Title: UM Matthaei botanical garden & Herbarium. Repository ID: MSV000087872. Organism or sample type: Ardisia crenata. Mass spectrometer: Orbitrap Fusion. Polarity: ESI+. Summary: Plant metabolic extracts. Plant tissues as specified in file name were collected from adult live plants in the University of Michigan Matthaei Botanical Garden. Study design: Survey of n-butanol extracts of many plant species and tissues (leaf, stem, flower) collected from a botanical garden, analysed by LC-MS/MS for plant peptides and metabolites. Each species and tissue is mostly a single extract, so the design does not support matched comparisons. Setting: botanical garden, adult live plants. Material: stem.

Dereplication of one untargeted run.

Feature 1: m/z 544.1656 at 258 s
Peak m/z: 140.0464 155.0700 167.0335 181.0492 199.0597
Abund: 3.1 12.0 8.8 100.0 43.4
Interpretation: Composition C23H30NO14+; not identified further. Class: Tannins.
Peak formulas, by exact mass: 155.0700: C8H11O3+ | 167.0335: C8H7O4+ | 181.0492: C9H9O4+ | 199.0597: C9H11O5+

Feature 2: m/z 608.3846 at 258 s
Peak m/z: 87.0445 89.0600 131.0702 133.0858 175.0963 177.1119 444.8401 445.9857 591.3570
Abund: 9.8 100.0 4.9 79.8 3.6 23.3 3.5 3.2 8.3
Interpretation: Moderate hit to HO-PEG13-OH, OCCOCCOCCOCCOCCOCCOCCOCCOCCOCCOCCOCCOCCO; C26H54O14 as [M+NH4]+. The formula is firmer than the structure.
Peak formulas, by exact mass: 87.0445: C4H7O2+ | 89.0600: C4H9O2+ | 133.0858: C6H13O3+ | 177.1119: C8H17O4+

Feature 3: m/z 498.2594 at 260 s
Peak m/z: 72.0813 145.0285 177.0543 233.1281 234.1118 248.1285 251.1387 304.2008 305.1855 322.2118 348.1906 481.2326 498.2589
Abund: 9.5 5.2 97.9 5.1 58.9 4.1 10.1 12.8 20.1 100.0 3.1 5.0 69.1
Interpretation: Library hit: Di-feruloyl-spermidine; C27H35N3O6; [M+H]+; c1(C=CC(=O)NCCCCNCCCNC(=O)C=Cc2ccc(O)c(OC)c2)ccc(O)c(OC)c1.
Peak formulas, by exact mass: 145.0285: C9H5O2+ | 177.0543: C10H9O3+ feruloyl acylium | 234.1118: C13H16NO3+ (piece *CCCNC(=O)C=Cc1ccc(O)c(OC)c1) | 305.1855: C17H25N2O3+ | 322.2118: C17H28N3O3+ | 498.2589: precursor

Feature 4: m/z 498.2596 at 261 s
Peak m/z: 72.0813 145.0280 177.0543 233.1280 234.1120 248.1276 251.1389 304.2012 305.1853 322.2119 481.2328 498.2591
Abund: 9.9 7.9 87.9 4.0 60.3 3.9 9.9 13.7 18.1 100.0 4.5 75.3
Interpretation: Putatively Di-feruloyl-spermidine (C27H35N3O6, [M+H]+): C(=Cc1ccc(O)c(OC)c1)C(=O)NCCCNCCCCNC(=O)C=Cc1ccc(O)c(OC)c1.
Peak formulas, by exact mass: 145.0280: C9H5O2+ | 177.0543: C10H9O3+ feruloyl acylium | 234.1120: C13H16NO3+ (piece *CCCNC(=O)C=Cc1ccc(O)c(OC)c1) | 305.1853: C17H25N2O3+ | 322.2119: C17H28N3O3+ | 498.2591: precursor

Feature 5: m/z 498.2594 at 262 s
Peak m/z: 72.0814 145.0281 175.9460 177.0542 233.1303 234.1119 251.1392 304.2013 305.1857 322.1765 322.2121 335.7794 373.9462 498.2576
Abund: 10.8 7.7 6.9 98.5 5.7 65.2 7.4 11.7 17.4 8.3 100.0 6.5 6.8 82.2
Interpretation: C27H35N3O6, [M+H]+: Di-feruloyl-spermidine or an isomer (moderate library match). COc1cc(C=CC(=O)NCCCCNCCCNC(=O)C=Cc2ccc(O)c(OC)c2)ccc1O. Class: Benzenoids / Phenols.
Peak formulas, by exact mass: 145.0281: C9H5O2+ | 177.0542: C10H9O3+ | 234.1119: C13H16NO3+ | 305.1857: C17H25N2O3+ | 322.2121: C17H28N3O3+ | 498.2576: precursor

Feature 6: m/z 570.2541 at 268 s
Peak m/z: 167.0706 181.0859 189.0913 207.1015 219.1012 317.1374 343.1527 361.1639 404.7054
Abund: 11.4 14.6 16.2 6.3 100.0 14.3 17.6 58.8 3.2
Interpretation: Likely formula C27H36O12 ([M+NH4]+, ion C27H40NO12+).
Peak formulas, by exact mass: 167.0706: C9H11O3+ | 181.0859: C10H13O3+ | 189.0913: C12H13O2+ | 207.1015: C12H15O3+ | 219.1012: C13H15O3+ | 361.1639: C20H25O6+

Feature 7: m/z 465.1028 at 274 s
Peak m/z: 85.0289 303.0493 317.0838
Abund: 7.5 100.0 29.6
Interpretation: Level 2: Hyperoside | C21H20O12 | [M+H]+ | O=c1c(OC2OC(CO)C(O)C(O)C2O)c(-c2ccc(O)c(O)c2)oc2cc(O)cc(O)c12 The isomer Isoquercitroside (O=c1c(OC2OC(C(O)CO)C(O)C2O)c(-c2ccc(O)c(O)c2)oc2cc(O)cc(O)c12) fits about as well.
Peak formulas, by exact mass: 85.0289: C4H5O2+ | 303.0493: C15H11O7+

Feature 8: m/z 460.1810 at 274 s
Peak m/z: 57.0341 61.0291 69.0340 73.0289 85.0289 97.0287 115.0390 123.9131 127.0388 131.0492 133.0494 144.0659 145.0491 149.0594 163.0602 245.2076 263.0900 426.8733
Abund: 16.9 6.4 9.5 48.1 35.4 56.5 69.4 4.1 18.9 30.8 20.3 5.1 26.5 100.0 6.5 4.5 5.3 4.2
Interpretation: Composition C20H30NO11+; not identified further.
Peak formulas, by exact mass: 57.0341: C3H5O+ | 61.0291: C2H5O2+ | 69.0340: C4H5O+ | 73.0289: C3H5O2+ | 85.0289: C4H5O2+ | 97.0287: C5H5O2+ | 115.0390: C5H7O3+ | 127.0388: C6H7O3+ | 131.0492: C9H7O+ | 133.0494: C5H9O4+ | 145.0491: C6H9O4+ | 149.0594: C9H9O2+ | 163.0602: C6H11O5+

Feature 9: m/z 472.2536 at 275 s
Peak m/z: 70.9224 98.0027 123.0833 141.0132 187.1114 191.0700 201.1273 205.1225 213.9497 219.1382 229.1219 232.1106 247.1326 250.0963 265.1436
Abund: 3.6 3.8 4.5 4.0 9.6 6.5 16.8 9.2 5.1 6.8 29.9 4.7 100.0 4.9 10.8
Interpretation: Likely formula C23H34O9 ([M+NH4]+, ion C23H38NO9+). Class: Prenol lipids.
Peak formulas, by exact mass: 187.1114: C13H15O+ | 191.0700: C11H11O3+ | 201.1273: C14H17O+ | 205.1225: C13H17O2+ | 219.1382: C14H19O2+ | 229.1219: C15H17O2+ | 247.1326: C15H19O3+ | 265.1436: C15H21O4+

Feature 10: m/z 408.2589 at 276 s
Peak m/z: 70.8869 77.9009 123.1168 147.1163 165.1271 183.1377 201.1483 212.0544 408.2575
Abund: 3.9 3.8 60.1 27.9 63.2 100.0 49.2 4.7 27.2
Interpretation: Likely formula C19H34O8 ([M+NH4]+, ion C19H38NO8+).
Peak formulas, by exact mass: 123.1168: C9H15+ | 147.1163: C11H15+ | 165.1271: C11H17O+ | 183.1377: C11H19O2+ | 201.1483: C11H21O3+ | 408.2575: precursor

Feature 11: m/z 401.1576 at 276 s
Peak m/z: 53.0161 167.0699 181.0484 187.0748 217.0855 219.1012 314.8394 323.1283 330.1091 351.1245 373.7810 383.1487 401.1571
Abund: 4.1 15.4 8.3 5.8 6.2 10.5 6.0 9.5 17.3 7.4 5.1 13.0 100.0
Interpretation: Not annotated.

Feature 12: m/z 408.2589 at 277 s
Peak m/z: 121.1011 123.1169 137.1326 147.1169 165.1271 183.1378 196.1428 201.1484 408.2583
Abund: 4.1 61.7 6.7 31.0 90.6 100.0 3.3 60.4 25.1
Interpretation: Likely formula C19H34O8 ([M+NH4]+, ion C19H38NO8+).
Peak formulas, by exact mass: 121.1011: C9H13+ | 123.1169: C9H15+ | 137.1326: C10H17+ | 147.1169: C11H15+ | 165.1271: C11H17O+ | 183.1378: C11H19O2+ | 201.1484: C11H21O3+ | 408.2583: precursor

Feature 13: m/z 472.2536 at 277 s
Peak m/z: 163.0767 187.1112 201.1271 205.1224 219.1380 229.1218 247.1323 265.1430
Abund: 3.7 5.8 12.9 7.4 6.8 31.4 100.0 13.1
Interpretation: Likely formula C23H34O9 ([M+NH4]+, ion C23H38NO9+). Class: Prenol lipids.
Peak formulas, by exact mass: 187.1112: C13H15O+ | 201.1271: C14H17O+ | 205.1224: C13H17O2+ | 219.1380: C14H19O2+ | 229.1218: C15H17O2+ | 247.1323: C15H19O3+ | 265.1430: C15H21O4+

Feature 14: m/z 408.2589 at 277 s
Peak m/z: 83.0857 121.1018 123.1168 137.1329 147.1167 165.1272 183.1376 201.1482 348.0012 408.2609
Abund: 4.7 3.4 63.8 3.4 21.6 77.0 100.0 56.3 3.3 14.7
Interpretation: Likely formula C19H34O8 ([M+NH4]+, ion C19H38NO8+).
Peak formulas, by exact mass: 83.0857: C6H11+ | 123.1168: C9H15+ | 147.1167: C11H15+ | 165.1272: C11H17O+ | 183.1376: C11H19O2+ | 201.1482: C11H21O3+ | 408.2609: precursor

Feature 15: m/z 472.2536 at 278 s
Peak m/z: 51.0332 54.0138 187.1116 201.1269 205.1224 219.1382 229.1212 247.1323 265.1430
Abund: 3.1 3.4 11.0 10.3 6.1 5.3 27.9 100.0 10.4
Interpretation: Likely formula C23H34O9 ([M+NH4]+, ion C23H38NO9+). Class: Prenol lipids.
Peak formulas, by exact mass: 187.1116: C13H15O+ | 201.1269: C14H17O+ | 205.1224: C13H17O2+ | 219.1382: C14H19O2+ | 247.1323: C15H19O3+ | 265.1430: C15H21O4+

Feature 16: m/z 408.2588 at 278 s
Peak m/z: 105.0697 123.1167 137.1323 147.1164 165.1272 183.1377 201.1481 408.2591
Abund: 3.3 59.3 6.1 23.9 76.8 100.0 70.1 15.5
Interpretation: Likely formula C19H34O8 ([M+NH4]+, ion C19H38NO8+).
Peak formulas, by exact mass: 123.1167: C9H15+ | 137.1323: C10H17+ | 147.1164: C11H15+ | 165.1272: C11H17O+ | 183.1377: C11H19O2+ | 201.1481: C11H21O3+ | 408.2591: precursor

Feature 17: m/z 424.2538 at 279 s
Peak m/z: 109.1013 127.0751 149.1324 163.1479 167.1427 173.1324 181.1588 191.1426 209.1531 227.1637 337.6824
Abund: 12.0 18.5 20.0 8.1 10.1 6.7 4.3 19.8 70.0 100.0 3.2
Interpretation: Likely formula C19H34O9 ([M+NH4]+, ion C19H38NO9+).
Peak formulas, by exact mass: 109.1013: C8H13+ | 127.0751: C7H11O2+ | 149.1324: C11H17+ | 163.1479: C12H19+ | 167.1427: C11H19O+ | 173.1324: C13H17+ | 181.1588: C12H21O+ | 191.1426: C13H19O+ | 209.1531: C13H21O2+ | 227.1637: C13H23O3+

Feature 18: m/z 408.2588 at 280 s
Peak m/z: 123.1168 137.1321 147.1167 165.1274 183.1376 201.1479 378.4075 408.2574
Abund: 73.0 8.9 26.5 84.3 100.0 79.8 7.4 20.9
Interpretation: Likely formula C19H34O8 ([M+NH4]+, ion C19H38NO8+).
Peak formulas, by exact mass: 123.1168: C9H15+ | 137.1321: C10H17+ | 147.1167: C11H15+ | 165.1274: C11H17O+ | 183.1376: C11H19O2+ | 201.1479: C11H21O3+ | 408.2574: precursor

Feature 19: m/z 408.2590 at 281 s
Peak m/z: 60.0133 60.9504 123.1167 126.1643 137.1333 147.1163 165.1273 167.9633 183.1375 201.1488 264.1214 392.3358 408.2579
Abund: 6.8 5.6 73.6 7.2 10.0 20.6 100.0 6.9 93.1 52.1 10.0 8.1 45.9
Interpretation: Likely formula C19H34O8 ([M+NH4]+, ion C19H38NO8+).
Peak formulas, by exact mass: 123.1167: C9H15+ | 137.1333: C10H17+ | 147.1163: C11H15+ | 165.1273: C11H17O+ | 183.1375: C11H19O2+ | 201.1488: C11H21O3+ | 408.2579: precursor

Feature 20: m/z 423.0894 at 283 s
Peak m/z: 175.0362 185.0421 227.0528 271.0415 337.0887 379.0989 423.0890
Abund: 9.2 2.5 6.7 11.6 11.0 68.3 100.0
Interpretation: Likely formula C17H20O11 ([M+Na]+, ion C17H20NaO11+). Class: Organooxygen compounds.
Peak formulas, by exact mass: 175.0362: C8H8NaO3+ | 227.0528: C8H12NaO6+ | 337.0887: C14H18NaO8+ | 379.0989: C16H20NaO9+ | 423.0890: precursor
Candidates for C17H20O11 [M+Na]+, with the chance of each: COC(=O)c1ccccc1OC1OC(COC(=O)CC(=O)O)C(O)C(O)C1O (in silico) 0.21 | something else 0.79
